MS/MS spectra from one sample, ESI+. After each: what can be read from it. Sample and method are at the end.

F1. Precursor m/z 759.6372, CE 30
Tall (>33%): m/z 618.5536,184.0732 [C5H15NO4P+]
Short (<8%): m/z 619.5587,617.5502,185.0762,109.1011,95.0853 [C7H11+],86.0965
Assignment: [M+H]+ of SM 38:1;O2, C43H87N2O6P. (p = 0.95). RT = 934 s

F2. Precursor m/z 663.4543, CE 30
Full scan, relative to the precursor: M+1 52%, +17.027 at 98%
Tall (>33%): m/z 551.3279 [C34H48O4P+ (loss of C8H16)],495.2658 [C30H40O4P+ (loss of C12H24)]
Medium (8-33%): m/z 607.3902 [C38H56O4P+ (loss of C4H8)],439.2034 [C26H32O4P+]
Short (<8%): m/z 663.4636,636.8696,608.4012,552.3309,496.2678,383.1385
Assignment: Tris(2,4-di-tert-butylphenyl)phosphate, C42H63O4P, [M+H]+, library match (level 2). SMILES c1cc(OP(=O)(Oc2ccc(C(C)(C)C)cc2C(C)(C)C)Oc2ccc(C(C)(C)C)cc2C(C)(C)C)c(C(C)(C)C)cc1C(C)(C)C No standard was run, so an isomer is possible. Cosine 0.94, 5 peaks. RT = 931 s

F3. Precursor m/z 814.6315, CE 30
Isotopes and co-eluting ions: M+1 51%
Tall (>33%): m/z 184.0733 [C5H15NO4P+]
Short (<8%): m/z 86.0962
Assignment: C46H89NO8P+; most likely C46H88NO8P as [M+H]+. No structure assigned. Likely class: Glycerophospholipids. (p = 1.00). RT = 935 s

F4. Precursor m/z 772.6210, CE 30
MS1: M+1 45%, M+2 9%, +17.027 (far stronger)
Tall (>33%): m/z 184.0731 [C5H15NO4P+]
Medium (8-33%): m/z 236.2381
Short (<8%): m/z 631.5638,419.4020,86.0962
Assignment: [M+H]+ of PC O-36:2, C44H86NO7P (rule-based lipid annotation). Only the total of carbons and double bonds is known. RT = 934 s

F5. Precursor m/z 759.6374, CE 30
Tall (>33%): m/z 618.5532,184.0732 [C5H15NO4P+]
Short (<8%): m/z 619.5580,617.5510,123.1166,109.1010,95.0853 [C7H11+],86.0961,81.0697
Assignment: [M+H]+ of SM 38:1;O2, C43H87N2O6P. (p = 0.93). RT = 927 s

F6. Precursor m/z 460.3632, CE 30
Tall (>33%): m/z 383.3161,159.0653 [C7H11O4+],119.0851 [C9H11+],102.1273,88.1121,59.0603
Medium (8-33%): m/z 185.0481,123.0801 [C8H11O+],81.0700 [C6H9+],61.0312
Assignment: Composition C25H50NO6+; not identified further. Likely class: Glycerolipids. (p = 0.97). RT = 931 s

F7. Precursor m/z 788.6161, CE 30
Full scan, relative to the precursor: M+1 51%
Tall (>33%): m/z 184.0733 [C5H15NO4P+]
Short (<8%): m/z 86.0963
Assignment: C44H87NO8P+; most likely C44H86NO8P as [M+H]+. No structure assigned. Likely class: Glycerophospholipids. (p = 0.99). RT = 935 s

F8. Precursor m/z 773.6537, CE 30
Tall (>33%): m/z 184.0732 [C5H15NO4P+]
Medium (8-33%): m/z 185.0760
Short (<8%): m/z 605.5506,86.0964
Assignment: [M+H]+ of SM 39:1;O2, C44H89N2O6P. (p = 0.97). RT = 926 s

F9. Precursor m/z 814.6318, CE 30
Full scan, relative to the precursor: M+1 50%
Tall (>33%): m/z 184.0732 [C5H15NO4P+]
Medium (8-33%): m/z 185.0766
Short (<8%): m/z 186.0776,124.9994,88.1119,86.0963
Assignment: Lipid: PC 38:2 (C46H88NO8P, [M+H]+). Sum composition; the individual chains are not resolved. RT = 929 s

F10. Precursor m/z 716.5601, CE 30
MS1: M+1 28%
Tall (>33%): m/z 576.5737,339.2896 [C21H39O3+],299.2576 [C18H35O3+]
Medium (8-33%): m/z 575.5336,558.5584 [C38H72NO+ (loss of C2H7O6P)],378.2755 [C19H41NO4P+],350.3445,327.2890 [C20H39O3+],250.2545,89.0599
Assignment: C40H79NO7P+; most likely C40H78NO7P as [M+H]+. No structure assigned. (p = 0.94). RT = 930 s

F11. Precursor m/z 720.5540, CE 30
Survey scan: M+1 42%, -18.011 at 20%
Tall (>33%): m/z 579.5344 [C37H71O4+ (loss of C2H8NO4P)]
Medium (8-33%): m/z 580.5391,95.0851 [C7H11+]
Short (<8%): m/z 253.2534,123.1169,109.1010 [C8H13+],97.1013 [C7H13+],85.1010,83.0855 [C6H11+],81.0698 [C6H9+]
Assignment: [M+H]+ of PE 34:0, C39H78NO8P (rule-based lipid annotation). RT = 928 s

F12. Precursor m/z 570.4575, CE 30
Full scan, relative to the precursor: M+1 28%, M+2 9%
Tall (>33%): m/z 177.1125 [C8H17O4+],133.0856 [C6H13O3+],89.0597 [C4H9O2+]
Medium (8-33%): m/z 499.4398,295.7581,62.9061
Assignment: C29H64NO9+; most likely C29H60O9 as [M+NH4]+. No structure assigned. Likely class: Organooxygen compounds. (p = 0.92). RT = 928 s.
Possible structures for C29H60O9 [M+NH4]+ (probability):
0.26 CCCCCCCCCCCC(C)OCCOCCOCCOCCOCCOCCOCCOCCO
0.14 CCCCCCCCCCCCCOCCOCCOCCOCCOCCOCCOCCOCCO
0.04 CCCCCCCCCCC(CC)OCCOCCOCCOCCOCCOCCOCCOCCO (in silico)
0.03 CCCCCCC(CCCCCC)OCCOCCOCCOCCOCCOCCOCCOCCO (in silico)
0.53 not listed

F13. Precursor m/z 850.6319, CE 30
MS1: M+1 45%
Tall (>33%): m/z 184.0732 [C5H15NO4P+]
Short (<8%): m/z 185.0779
Assignment: Composition C49H89NO8P+; not identified further. (p = 0.93). RT = 929 s

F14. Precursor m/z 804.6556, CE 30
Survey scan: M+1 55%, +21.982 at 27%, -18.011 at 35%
Tall (>33%): m/z 624.5922 [C39H78NO4+ (loss of C6H12O6)],268.2636 [C17H34NO+]
Medium (8-33%): m/z 642.6026 [C39H80NO5+ (loss of C6H10O5)],625.5927,606.5829,286.2733 [C17H36NO2+],250.2525 [C17H32N+],184.0727 [C9H12O4+•]
Short (<8%): m/z 356.3538,251.2358 [C17H31O+]
Assignment: [M+H]+ of HexCer 39:0;O4, C45H89NO10. (p = 0.99). RT = 935 s

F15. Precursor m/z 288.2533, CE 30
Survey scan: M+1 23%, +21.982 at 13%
Tall (>33%): m/z 106.0858 [C4H12NO2+ (loss of C12H22O)],88.0757 [C4H10NO+]
Medium (8-33%): m/z 227.2015,134.9511,77.0108
Assignment: [M+H]+ of C16H33NO3: Lauryl diethanolamide, CCCCCCCCCCCC(=O)N(CCO)CCO, or an isomer much like it. Likely class: Fatty Acyls. (p = 0.98). RT = 926 s.
Possible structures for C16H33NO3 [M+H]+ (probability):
0.16 Lauryl diethanolamide, CCCCCCCCCCCC(=O)N(CCO)CCO
0.84 not listed

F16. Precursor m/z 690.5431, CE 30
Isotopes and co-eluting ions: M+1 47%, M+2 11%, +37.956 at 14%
Tall (>33%): m/z 299.2579 [C18H35O3+]
Medium (8-33%): m/z 392.2926 [C20H43NO4P+]
Short (<8%): m/z 307.3000,300.2614,294.3156 [C20H40N+],243.2319 [C15H31O2+],109.1009,97.1010,95.0854 [C7H11+],81.0700
Assignment: C38H77NO7P+; most likely C38H76NO7P as [M+H]+. No structure assigned. Likely class: Glycerophospholipids. (p = 1.00). RT = 929 s

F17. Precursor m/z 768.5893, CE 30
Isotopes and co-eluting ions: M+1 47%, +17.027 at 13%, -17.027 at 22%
Tall (>33%): m/z 627.5714 [C42H75O3+ (loss of C2H8NO4P)],111.1170 [C8H15+],97.1010 [C7H13+],83.0854 [C6H11+]
Medium (8-33%): m/z 362.2780,361.2756 [C26H35N+•],164.0089,109.1015 [C8H13+],95.0853 [C7H11+],81.0695 [C6H9+]
Assignment: Composition C44H83NO7P+; not identified further. Likely class: Glycerophospholipids. (p = 0.94). RT = 934 s

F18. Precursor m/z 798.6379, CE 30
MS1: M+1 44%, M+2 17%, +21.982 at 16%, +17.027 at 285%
Tall (>33%): m/z 184.0732 [C5H15NO4P+]
Short (<8%): m/z 798.6292 [C46H89NO7P+ (precursor)],185.0773,86.0965
Assignment: Level 3: PC O-38:3 | C46H88NO7P | [M+H]+. RT = 933 s

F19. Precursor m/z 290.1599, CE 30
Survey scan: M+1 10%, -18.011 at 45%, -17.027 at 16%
Tall (>33%): m/z 169.0860 [C9H13O3+ (loss of C4H11NO3)],127.0758 [C7H11O2+ (loss of C6H13NO4)]
Medium (8-33%): m/z 227.1275 [C12H19O4+ (loss of CH5NO2)],160.1228,149.1043,126.0573,115.8457
Assignment: Composition C13H24NO6+; not identified further. (p = 0.99). RT = 934 s

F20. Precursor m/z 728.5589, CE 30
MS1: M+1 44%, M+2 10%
Tall (>33%): m/z 337.2734 [C21H37O3+]
Medium (8-33%): m/z 392.2922 [C20H43NO4P+],294.3152 [C20H40N+]
Short (<8%): m/z 338.2770,307.2998 [C21H39O+],109.1009 [C8H13+],97.1010,95.0853 [C7H11+],83.0853 [C6H11+],81.0697 [C6H9+]
Assignment: Composition C41H79NO7P+; not identified further. (p = 1.00). RT = 933 s

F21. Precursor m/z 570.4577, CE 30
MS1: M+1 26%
Tall (>33%): m/z 133.0859 [C6H13O3+],89.0595 [C4H9O2+]
Medium (8-33%): m/z 454.0261,408.3048,371.2262 [C16H35O9+ (loss of C13H29N)],177.1128,113.0439
Assignment: C29H64NO9+; most likely C29H60O9 as [M+NH4]+. No structure assigned. (p = 0.93). RT = 936 s.
Possible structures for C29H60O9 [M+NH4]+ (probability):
0.26 CCCCCCCCCCCC(C)OCCOCCOCCOCCOCCOCCOCCOCCO
0.14 CCCCCCCCCCCCCOCCOCCOCCOCCOCCOCCOCCOCCO
0.04 CCCCCCCCCCC(CC)OCCOCCOCCOCCOCCOCCOCCOCCO (in silico)
0.03 CCCCCCC(CCCCCC)OCCOCCOCCOCCOCCOCCOCCOCCO (in silico)
0.53 not listed

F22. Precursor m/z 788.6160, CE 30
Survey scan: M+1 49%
Tall (>33%): m/z 184.0734 [C5H15NO4P+]
Short (<8%): m/z 86.0963
Assignment: C44H87NO8P+; most likely C44H86NO8P as [M+H]+. No structure assigned. Likely class: Glycerophospholipids. (p = 0.99). RT = 929 s

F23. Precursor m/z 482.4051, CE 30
Tall (>33%): m/z 283.1741 [C12H27O7+ (loss of C13H29N)],177.1130,133.0854,89.0597
Medium (8-33%): m/z 191.9075,135.1276,88.1120
Assignment: Composition C25H56NO7+; not identified further. Likely class: Organooxygen compounds. (p = 0.98). RT = 936 s

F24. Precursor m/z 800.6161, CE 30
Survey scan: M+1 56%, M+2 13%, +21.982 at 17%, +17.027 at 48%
Tall (>33%): m/z 184.0731 [C5H15NO4P+]
Short (<8%): m/z 800.6190 [C45H87NO8P+ (precursor)],631.5661 [C41H75O4+ (loss of C4H12NO4P)],185.0774
Assignment: Composition C45H87NO8P+; not identified further. (p = 0.99). RT = 930 s

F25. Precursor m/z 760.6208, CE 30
Tall (>33%): m/z 184.0732 [C5H15NO4P+]
Medium (8-33%): m/z 619.5581
Short (<8%): m/z 618.5520,185.0760,95.0853,86.0962,81.0698
Assignment: C43H87NO7P+; most likely C43H86NO7P as [M+H]+. No structure assigned. Likely class: Glycerophospholipids. (p = 0.95). RT = 931 s

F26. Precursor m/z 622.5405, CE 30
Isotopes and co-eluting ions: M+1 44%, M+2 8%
Tall (>33%): m/z 587.5028 [C38H67O4+ (loss of H2O + NH3)],337.2740 [C21H37O3+],327.2891 [C20H39O3+],325.2741,95.0855 [C7H11+]
Medium (8-33%): m/z 335.2574 [C21H35O3+],243.2115,121.1008 [C9H13+],109.1013 [C8H13+],81.0696 [C6H9+]
Assignment: Composition C38H72NO5+; not identified further. Likely class: Glycerolipids. (p = 1.00). RT = 935 s

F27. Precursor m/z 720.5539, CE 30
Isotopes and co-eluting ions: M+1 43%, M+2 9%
Tall (>33%): m/z 579.5347 [C37H71O4+ (loss of C2H8NO4P)]
Medium (8-33%): m/z 580.5347,95.0853 [C7H11+]
Short (<8%): m/z 327.2903,296.2948 [C19H38NO+],123.1169 [C9H15+],109.1012 [C8H13+],97.1012 [C7H13+],85.1012 [C6H13+],81.0700
Assignment: phosphatidylethanolamine; PE 34:0; C39H78NO8P; [M+H]+. RT = 933 s

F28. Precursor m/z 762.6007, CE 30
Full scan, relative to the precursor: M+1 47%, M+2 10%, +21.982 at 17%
Tall (>33%): m/z 184.0731 [C5H15NO4P+]
Short (<8%): m/z 186.0779,185.0767,124.9997,86.0963
Assignment: phosphatidylcholine; PC 34:0; C42H84NO8P; [M+H]+. Only the total of carbons and double bonds is known. RT = 928 s

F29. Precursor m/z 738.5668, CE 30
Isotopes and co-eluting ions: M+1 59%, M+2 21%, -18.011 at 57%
Tall (>33%): m/z 420.3196,419.3188,335.2567 [C21H35O3+],159.1019 [C8H15O3+],119.0857 [C9H11+],107.0858 [C8H11+],93.0699 [C7H9+],85.0648 [C5H9O+],81.0698 [C6H9+],79.0542 [C6H7+]
Assignment: Ion formula probably C46H76NO6+. RT = 928 s

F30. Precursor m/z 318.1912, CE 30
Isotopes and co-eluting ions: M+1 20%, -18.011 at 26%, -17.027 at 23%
Tall (>33%): m/z 286.2447,157.0859 [C8H13O3+ (loss of C7H15NO3)],123.0805 [C8H11O+ (loss of C7H17NO5)],113.0597 [C6H9O2+],112.9177,101.0593 [C5H9O2+],99.0443 [C5H7O2+],97.0648 [C6H9O+]
Assignment: Ion formula probably C15H28NO6+. (p = 0.87). RT = 934 s

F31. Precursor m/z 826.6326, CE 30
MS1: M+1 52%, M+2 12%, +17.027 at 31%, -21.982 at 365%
Tall (>33%): m/z 184.0731 [C5H15NO4P+]
Medium (8-33%): m/z 826.6362 [C47H89NO8P+ (precursor)]
Short (<8%): m/z 125.0000
Assignment: C47H89NO8P+; most likely C47H88NO8P as [M+H]+. No structure assigned. Likely class: Glycerophospholipids. (p = 0.99). RT = 935 s

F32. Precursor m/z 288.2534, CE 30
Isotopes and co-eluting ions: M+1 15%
Tall (>33%): m/z 106.0862 [C4H12NO2+ (loss of C12H22O)],88.0756 [C4H10NO+]
Medium (8-33%): m/z 288.2516 [C16H34NO3+ (precursor)],227.2011 [C14H27O2+ (loss of C2H7NO)],205.2368,185.1785,101.0757
Assignment: [M+H]+ of C16H33NO3: Lauryl diethanolamide, CCCCCCCCCCCC(=O)N(CCO)CCO, or an isomer much like it. Likely class: Fatty Acyls. (p = 0.97). RT = 932 s.
Possible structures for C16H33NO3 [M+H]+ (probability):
0.16 Lauryl diethanolamide, CCCCCCCCCCCC(=O)N(CCO)CCO
0.84 not listed

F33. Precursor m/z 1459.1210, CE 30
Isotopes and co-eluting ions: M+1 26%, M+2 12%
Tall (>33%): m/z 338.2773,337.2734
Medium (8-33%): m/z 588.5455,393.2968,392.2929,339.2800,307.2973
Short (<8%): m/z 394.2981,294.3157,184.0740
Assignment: No confident match or formula. RT = 929 s

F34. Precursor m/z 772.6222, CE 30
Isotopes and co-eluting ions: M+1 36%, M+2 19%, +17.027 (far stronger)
Tall (>33%): m/z 184.0732 [C5H15NO4P+]
Short (<8%): m/z 631.5588,250.2522,167.9799,86.0967
Assignment: ether phosphatidylcholine; PC O-36:2; C44H86NO7P; [M+H]+. Sum composition; the individual chains are not resolved. RT = 928 s

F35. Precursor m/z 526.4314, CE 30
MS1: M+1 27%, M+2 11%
Tall (>33%): m/z 327.2004 [C14H31O8+ (loss of C13H29N)],133.0855,89.0595
Medium (8-33%): m/z 490.9154,177.1109,96.0344
Assignment: C27H60NO8+; most likely C27H56O8 as [M+NH4]+. No structure assigned. Likely class: Organooxygen compounds. (p = 0.97). RT = 931 s.
Possible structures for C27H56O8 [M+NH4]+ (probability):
0.19 CCCCCCCCCCCCCOCCOCCOCCOCCOCCOCCOCCO
0.10 CCCCCCCCCCCC(C)OCCOCCOCCOCCOCCOCCOCCO (in silico)
0.71 not listed

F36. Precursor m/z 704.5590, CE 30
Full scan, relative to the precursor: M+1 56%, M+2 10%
Tall (>33%): m/z 563.5394 [C37H71O3+ (loss of C2H8NO4P)],85.1012 [C6H13+]
Medium (8-33%): m/z 564.5468,97.1008 [C7H13+],83.0856 [C6H11+]
Short (<8%): m/z 362.1577
Assignment: Composition C39H79NO7P+; not identified further. (p = 0.97). RT = 932 s

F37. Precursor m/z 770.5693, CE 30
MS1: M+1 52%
Tall (>33%): m/z 629.5504 [C41H73O4+ (loss of C2H8NO4P)]
Medium (8-33%): m/z 630.5544,369.3364 [C23H45O3+],184.0734 [C5H15NO4P+],163.1484 [C12H19+],121.1010 [C9H13+],95.0855 [C7H11+],93.0700 [C7H9+]
Short (<8%): m/z 109.1011 [C8H13+],107.0856 [C8H11+]
Assignment: Composition C43H81NO8P+; not identified further. Likely class: Glycerophospholipids. (p = 1.00). RT = 929 s

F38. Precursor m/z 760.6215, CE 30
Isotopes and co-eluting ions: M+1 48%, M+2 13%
Tall (>33%): m/z 184.0732 [C5H15NO4P+]
Medium (8-33%): m/z 185.0767
Short (<8%): m/z 86.0961
Assignment: ether phosphatidylcholine; PC O-35:1; C43H86NO7P; [M+H]+. Only the total of carbons and double bonds is known. RT = 935 s

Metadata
Source: Caenorhabditis elegans
Acquired on: Thermo Orbitrap ID-X Tribrid
Study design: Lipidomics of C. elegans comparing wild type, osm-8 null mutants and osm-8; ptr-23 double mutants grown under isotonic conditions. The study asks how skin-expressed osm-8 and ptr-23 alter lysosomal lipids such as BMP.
This injection: method: positive mode lipidomics, C18; material: whole worms (day 1 adults); medium: NGM plates with OP50, 51 mM NaCl; genotype: wild type; time: day 1 adult
Data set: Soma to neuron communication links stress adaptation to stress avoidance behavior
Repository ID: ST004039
